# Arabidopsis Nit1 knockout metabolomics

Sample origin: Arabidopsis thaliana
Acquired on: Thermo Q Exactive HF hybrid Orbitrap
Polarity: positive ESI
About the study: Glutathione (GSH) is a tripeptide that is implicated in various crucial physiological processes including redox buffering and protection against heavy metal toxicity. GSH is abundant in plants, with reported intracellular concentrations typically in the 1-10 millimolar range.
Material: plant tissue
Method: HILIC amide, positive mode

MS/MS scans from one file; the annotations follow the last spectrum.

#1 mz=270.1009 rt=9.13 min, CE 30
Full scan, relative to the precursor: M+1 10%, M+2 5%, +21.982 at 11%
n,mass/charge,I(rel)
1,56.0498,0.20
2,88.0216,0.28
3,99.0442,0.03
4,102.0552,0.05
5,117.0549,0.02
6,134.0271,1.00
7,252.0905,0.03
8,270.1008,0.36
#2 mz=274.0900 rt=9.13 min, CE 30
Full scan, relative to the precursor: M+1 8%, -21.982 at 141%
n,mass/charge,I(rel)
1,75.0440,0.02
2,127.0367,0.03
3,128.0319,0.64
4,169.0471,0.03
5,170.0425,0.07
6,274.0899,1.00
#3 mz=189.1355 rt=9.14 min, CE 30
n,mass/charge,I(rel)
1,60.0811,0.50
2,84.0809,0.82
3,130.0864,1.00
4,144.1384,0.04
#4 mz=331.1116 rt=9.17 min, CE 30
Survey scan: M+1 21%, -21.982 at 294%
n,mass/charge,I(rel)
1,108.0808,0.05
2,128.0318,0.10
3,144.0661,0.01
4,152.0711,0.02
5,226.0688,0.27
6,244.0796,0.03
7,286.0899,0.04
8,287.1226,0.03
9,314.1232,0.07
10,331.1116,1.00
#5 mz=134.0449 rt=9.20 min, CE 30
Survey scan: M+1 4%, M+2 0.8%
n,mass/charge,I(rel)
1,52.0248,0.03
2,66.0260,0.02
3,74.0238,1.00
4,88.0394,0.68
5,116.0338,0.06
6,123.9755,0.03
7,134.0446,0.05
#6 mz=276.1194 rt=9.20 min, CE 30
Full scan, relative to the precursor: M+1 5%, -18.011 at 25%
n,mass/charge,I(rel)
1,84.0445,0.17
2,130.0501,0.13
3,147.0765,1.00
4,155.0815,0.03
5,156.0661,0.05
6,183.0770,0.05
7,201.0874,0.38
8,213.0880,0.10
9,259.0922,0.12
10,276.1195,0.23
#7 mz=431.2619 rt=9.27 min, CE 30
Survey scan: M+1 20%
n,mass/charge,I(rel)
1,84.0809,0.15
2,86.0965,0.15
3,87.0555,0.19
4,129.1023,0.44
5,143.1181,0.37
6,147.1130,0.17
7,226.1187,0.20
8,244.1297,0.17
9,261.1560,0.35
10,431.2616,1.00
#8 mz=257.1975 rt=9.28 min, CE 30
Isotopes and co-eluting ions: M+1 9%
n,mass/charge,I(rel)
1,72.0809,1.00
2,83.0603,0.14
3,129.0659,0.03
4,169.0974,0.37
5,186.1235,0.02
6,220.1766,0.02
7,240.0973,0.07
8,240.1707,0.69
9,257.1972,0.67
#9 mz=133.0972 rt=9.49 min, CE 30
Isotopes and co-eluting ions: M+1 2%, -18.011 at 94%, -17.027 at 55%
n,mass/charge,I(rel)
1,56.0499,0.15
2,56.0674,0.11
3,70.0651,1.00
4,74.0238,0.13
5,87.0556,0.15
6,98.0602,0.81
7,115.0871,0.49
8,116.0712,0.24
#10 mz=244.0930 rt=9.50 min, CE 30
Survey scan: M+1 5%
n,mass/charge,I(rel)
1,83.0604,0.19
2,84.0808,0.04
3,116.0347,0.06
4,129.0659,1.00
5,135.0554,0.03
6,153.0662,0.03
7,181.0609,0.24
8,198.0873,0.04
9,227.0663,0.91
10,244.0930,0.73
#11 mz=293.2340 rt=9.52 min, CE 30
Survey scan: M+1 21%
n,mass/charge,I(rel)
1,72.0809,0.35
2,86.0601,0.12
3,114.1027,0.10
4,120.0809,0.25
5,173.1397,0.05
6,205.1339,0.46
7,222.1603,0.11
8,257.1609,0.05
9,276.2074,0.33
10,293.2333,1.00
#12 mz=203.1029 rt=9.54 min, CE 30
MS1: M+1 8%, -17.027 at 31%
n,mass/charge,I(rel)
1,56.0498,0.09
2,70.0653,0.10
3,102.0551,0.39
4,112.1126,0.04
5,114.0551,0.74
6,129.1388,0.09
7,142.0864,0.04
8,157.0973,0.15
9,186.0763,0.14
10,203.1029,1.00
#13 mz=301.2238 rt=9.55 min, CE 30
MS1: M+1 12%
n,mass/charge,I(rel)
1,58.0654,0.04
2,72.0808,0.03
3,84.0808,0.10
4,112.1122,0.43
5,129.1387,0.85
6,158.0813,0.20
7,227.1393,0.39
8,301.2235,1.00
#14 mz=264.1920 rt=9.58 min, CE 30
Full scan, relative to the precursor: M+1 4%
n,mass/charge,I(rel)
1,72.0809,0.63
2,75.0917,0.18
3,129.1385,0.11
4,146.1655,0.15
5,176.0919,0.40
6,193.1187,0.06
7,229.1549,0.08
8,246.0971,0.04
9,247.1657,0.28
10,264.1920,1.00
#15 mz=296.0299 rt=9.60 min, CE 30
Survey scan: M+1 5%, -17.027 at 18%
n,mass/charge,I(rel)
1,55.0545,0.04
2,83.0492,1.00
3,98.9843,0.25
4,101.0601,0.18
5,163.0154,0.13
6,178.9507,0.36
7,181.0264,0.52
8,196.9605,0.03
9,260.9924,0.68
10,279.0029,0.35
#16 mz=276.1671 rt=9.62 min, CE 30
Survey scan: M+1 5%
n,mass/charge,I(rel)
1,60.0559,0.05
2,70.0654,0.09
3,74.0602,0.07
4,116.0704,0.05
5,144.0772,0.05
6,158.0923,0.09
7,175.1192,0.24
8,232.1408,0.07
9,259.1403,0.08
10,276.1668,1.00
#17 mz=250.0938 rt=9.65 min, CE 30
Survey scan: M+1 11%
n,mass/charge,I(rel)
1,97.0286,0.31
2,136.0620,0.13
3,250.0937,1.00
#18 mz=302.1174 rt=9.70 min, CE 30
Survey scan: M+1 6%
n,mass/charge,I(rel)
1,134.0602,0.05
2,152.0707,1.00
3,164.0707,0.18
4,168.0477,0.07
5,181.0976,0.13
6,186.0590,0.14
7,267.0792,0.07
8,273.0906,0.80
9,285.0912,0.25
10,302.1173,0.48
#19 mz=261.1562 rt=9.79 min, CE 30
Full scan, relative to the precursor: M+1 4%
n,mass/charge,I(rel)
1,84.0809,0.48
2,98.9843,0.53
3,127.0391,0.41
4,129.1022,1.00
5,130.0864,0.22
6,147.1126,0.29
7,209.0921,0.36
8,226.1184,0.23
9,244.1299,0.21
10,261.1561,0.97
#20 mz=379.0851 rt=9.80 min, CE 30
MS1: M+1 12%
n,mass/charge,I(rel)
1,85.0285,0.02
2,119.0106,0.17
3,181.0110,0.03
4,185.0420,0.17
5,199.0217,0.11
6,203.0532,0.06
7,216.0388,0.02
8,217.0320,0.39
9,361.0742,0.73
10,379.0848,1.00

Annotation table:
1 (270.1009): Ion C9H20NO6S+, likely [M+H]+ of C9H19NO6S; structure open. Class: Carboxylic acids and derivatives.
Possible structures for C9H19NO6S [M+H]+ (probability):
  NC(CCSCC(O)C(O)C(O)CO)C(=O)O (in silico) (0.18)
  none of these (0.82)
Fragment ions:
  56.0498: C3H6N+
  88.0216: C3H6NS+
  102.0552: C4H8NO2+
  134.0271: C4H8NO2S+
  270.1008: C9H20NO6S+ precursor
2 (274.0900): Ion C9H17NNaO7+, likely [M+Na]+ of C9H17NO7; structure open.
Possible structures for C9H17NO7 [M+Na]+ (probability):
  CC1OC(OCC(N)C(=O)O)C(O)C(O)C1O (0.28)
  CC1OC(NC(CO)C(=O)O)C(O)C(O)C1O (0.11)
  none of these (0.61)
Fragment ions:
  127.0367: C4H8NaO3+
  128.0319: C3H7NNaO3+
  170.0425: C5H9NNaO4+
  274.0899: C9H17NNaO7+ precursor
3 (189.1355): Composition C7H17N4O2+; not identified further. Class: Carboxylic acids and derivatives.
Fragment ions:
  60.0811: C3H10N+
  84.0809: C5H10N+
  130.0864: C6H12NO2+
4 (331.1116): Ion C11H20N2NaO8+, likely [M+Na]+ of C11H20N2O8; structure open. Class: Organooxygen compounds.
Possible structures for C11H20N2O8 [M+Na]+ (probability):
  Tn Antigen, CC(=O)NC1C(OCC(N)C(=O)O)OC(CO)C(O)C1O (0.48)
  CC(=O)NC1C(NC(CO)C(=O)O)OC(CO)C(O)C1O (0.04)
  none of these (0.48)
Fragment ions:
  108.0808: C7H10N+
  128.0318: C3H7NNaO3+
  144.0661: C6H10NO3+
  152.0711: C8H10NO2+
  226.0688: C8H13NNaO5+
  244.0796: C8H15NNaO6+
  286.0899: C10H17NNaO7+
  287.1226: C10H20N2NaO6+
  331.1116: C11H20N2NaO8+ precursor
5 (134.0449): Composition C4H8NO4+; not identified further. Class: Carboxylic acids and derivatives.
Fragment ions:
  74.0238: C2H4NO2+
  88.0394: C3H6NO2+
  116.0338: C4H6NO3+
  134.0446: C4H8NO4+ precursor
6 (276.1194): Composition C10H18N3O6+; not identified further. Class: Carboxylic acids and derivatives.
Fragment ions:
  84.0445: C4H6NO+
  130.0501: C5H8NO3+
  147.0765: C5H11N2O3+
  156.0661: C7H10NO3+
  183.0770: C8H11N2O3+
  201.0874: C8H13N2O4+
  213.0880: C9H13N2O4+
  259.0922: C10H15N2O6+
  276.1195: C10H18N3O6+ precursor
7 (431.2619): Ion C18H35N6O6+, likely [M+H]+ of C18H34N6O6; structure open. Class: Polypeptides.
Fragment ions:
  84.0809: C5H10N+
  86.0965: C5H12N+
  87.0555: C3H7N2O+
  129.1023: C6H13N2O+
  143.1181: C7H15N2O+
  147.1130: C6H15N2O2+
  226.1187: C10H16N3O3+
  244.1297: C10H18N3O4+
  261.1560: C10H21N4O4+
  431.2616: C18H35N6O6+ precursor
8 (257.1975): Ion C12H25N4O2+, likely [M+H]+ of C12H24N4O2; structure open. Class: Carboxylic acids and derivatives.
Possible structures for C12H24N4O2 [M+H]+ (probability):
  NCCCCNCCCNC(=O)C1CCC(=O)N1 (in silico) (0.16)
  none of these (0.84)
Fragment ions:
  72.0809: C4H10N+
  83.0603: C4H7N2+
  169.0974: C8H13N2O2+
  240.1707: C12H22N3O2+
  257.1972: C12H25N4O2+ precursor
9 (133.0972): Composition C5H13N2O2+; not identified further. Class: Carboxylic acids and derivatives.
Fragment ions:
  56.0499: C3H6N+
  70.0651: C4H8N+
  74.0238: C2H4NO2+
  87.0556: C3H7N2O+
  98.0602: C5H8NO+
  115.0871: C5H11N2O+
  116.0712: C5H10NO2+
10 (244.0930): Ion C9H14N3O5+, likely [M+H]+ of C9H13N3O5; structure open.
Possible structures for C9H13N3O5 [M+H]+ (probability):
  gamma-Glutamyl-beta-cyanoalanine, N#CCC(NC(=O)CCC(N)C(=O)O)C(=O)O (0.06)
  N#CCCC(NC(=O)CC(N)C(=O)O)C(=O)O (in silico) (0.06)
  none of these (0.88)
Fragment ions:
  83.0604: C4H7N2+
  116.0347: C4H6NO3+
  129.0659: C5H9N2O2+
  181.0609: C8H9N2O3+
  227.0663: C9H11N2O5+
  244.0930: C9H14N3O5+ precursor
11 (293.2340): Ion C16H29N4O+, likely [M+H]+ of C16H28N4O; structure open.
Possible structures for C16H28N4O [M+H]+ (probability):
  NCCCCNCCCNC(=O)C(N)Cc1ccccc1 (in silico) (0.11)
  NCCCCNCCCNC(=O)CNCc1ccccc1 (in silico) (0.05)
  none of these (0.84)
Fragment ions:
  72.0809: C4H10N+
  86.0601: C4H8NO+
  114.1027: C5H12N3+
  120.0809: C8H10N+
  173.1397: C7H17N4O+
  205.1339: C12H17N2O+
  222.1603: C12H20N3O+
  276.2074: C16H26N3O+
  293.2333: C16H29N4O+ precursor
12 (203.1029): Composition C8H15N2O4+; not identified further. Class: Carboxylic acids and derivatives.
Fragment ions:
  56.0498: C3H6N+
  70.0653: C4H8N+
  102.0551: C4H8NO2+
  112.1126: C7H14N+
  114.0551: C5H8NO2+
  142.0864: C7H12NO2+
  157.0973: C7H13N2O2+
  186.0763: C8H12NO4+
  203.1029: C8H15N2O4+ precursor
13 (301.2238): Ion C14H29N4O3+, likely [M+H]+ of C14H28N4O3; structure open.
Possible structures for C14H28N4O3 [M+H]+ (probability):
  NCCCNCCCCNCCCNC(=O)C=CC(=O)O (in silico) (0.15)
  none of these (0.85)
Fragment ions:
  58.0654: C3H8N+
  84.0808: C5H10N+
  112.1122: C7H14N+
  129.1387: C7H17N2+
  158.0813: C7H12NO3+
  227.1393: C11H19N2O3+
  301.2235: C14H29N4O3+ precursor
14 (264.1920): Ion C11H26N3O4+, likely [M+H]+ of C11H25N3O4; structure open.
Fragment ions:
  72.0809: C4H10N+
  75.0917: C3H11N2+
  129.1385: C7H17N2+
  146.1655: C7H20N3+
  176.0919: C7H14NO4+
  193.1187: C7H17N2O4+
  229.1549: C11H21N2O3+
  247.1657: C11H23N2O4+
  264.1920: C11H26N3O4+ precursor
15 (296.0299): Ion C5H16NO9P2+, likely [M+NH4]+ of C5H12O9P2; structure open.
Possible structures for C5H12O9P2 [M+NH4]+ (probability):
  3-Methyl-1,2,3,4-tetrahydroxybutane-1,3-cyclic bisphosphate, CC1(CO)OP(=O)(O)OP(=O)(O)OCC1O (0.42)
  O=P(O)(O)OP(=O)(O)OCC1OCCC1O (0.23)
  none of these (0.35)
Fragment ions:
  55.0545: C4H7+
  83.0492: C5H7O+
  98.9843: H4O4P+
  101.0601: C5H9O2+
  178.9507: H5O7P2+
  260.9924: C5H11O8P2+
  279.0029: C5H13O9P2+
16 (276.1671): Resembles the [M+H]+ spectrum of Valylarginine (CC(C)C(N)C(=O)NC(CCCN=C(N)N)C(=O)O, m/z 274.1874); the precursor differs by +O -CH2. Formula C10H21N5O4, [M+H]+. The scaffold is a hypothesis.
Fragment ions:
  70.0654: C4H8N+
  74.0602: C3H8NO+
  116.0704: C5H10NO2+
  144.0772: C5H10N3O2+
  158.0923: C6H12N3O2+
  175.1192: C6H15N4O2+
  259.1403: C10H19N4O4+
  276.1668: C10H22N5O4+ precursor
17 (250.0938): Composition C10H12N5O3+; not identified further. May be an in-source fragment.
Fragment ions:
  97.0286: C5H5O2+
  136.0620: C5H6N5+
  250.0937: C10H12N5O3+ precursor
18 (302.1174): Ion C12H20N3O4S+, likely [M+H]+ of C12H19N3O4S; structure open. Class: Pyridines and derivatives.
Fragment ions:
  134.0602: C8H8NO+
  152.0707: C8H10NO2+
  164.0707: C9H10NO2+
  168.0477: C8H10NOS+
  181.0976: C9H13N2O2+
  186.0590: C8H12NO2S+
  267.0792: C12H15N2O3S+
  273.0906: C11H17N2O4S+
  285.0912: C12H17N2O4S+
  302.1173: C12H20N3O4S+ precursor
19 (261.1562): Ion C10H21N4O4+, likely [M+H]+ of C10H20N4O4; structure open. Class: Carboxylic acids and derivatives.
Possible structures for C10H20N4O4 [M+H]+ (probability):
  Asparaginyl-Lysine, NCCCCC(NC(=O)C(N)CC(N)=O)C(=O)O (0.50)
  Lys-Asn, NCCCCC(N)C(=O)NC(CC(N)=O)C(=O)O (0.05)
  none of these (0.45)
Fragment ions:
  84.0809: C5H10N+
  127.0391: C6H7O3+
  129.1022: C6H13N2O+
  130.0864: C6H12NO2+
  147.1126: C6H15N2O2+
  226.1184: C10H16N3O3+
  244.1299: C10H18N3O4+
  261.1561: C10H21N4O4+ precursor
20 (379.0851): Ion C12H20NaO12+, likely [M+Na]+ of C12H20O12; structure open.
Fragment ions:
  119.0106: C5H4NaO2+
  181.0110: C6H6NaO5+
  185.0420: C6H10NaO5+
  199.0217: C6H8NaO6+
  203.0532: C6H12NaO6+
  217.0320: C6H10NaO7+
  361.0742: C12H18NaO11+
  379.0848: C12H20NaO12+ precursor
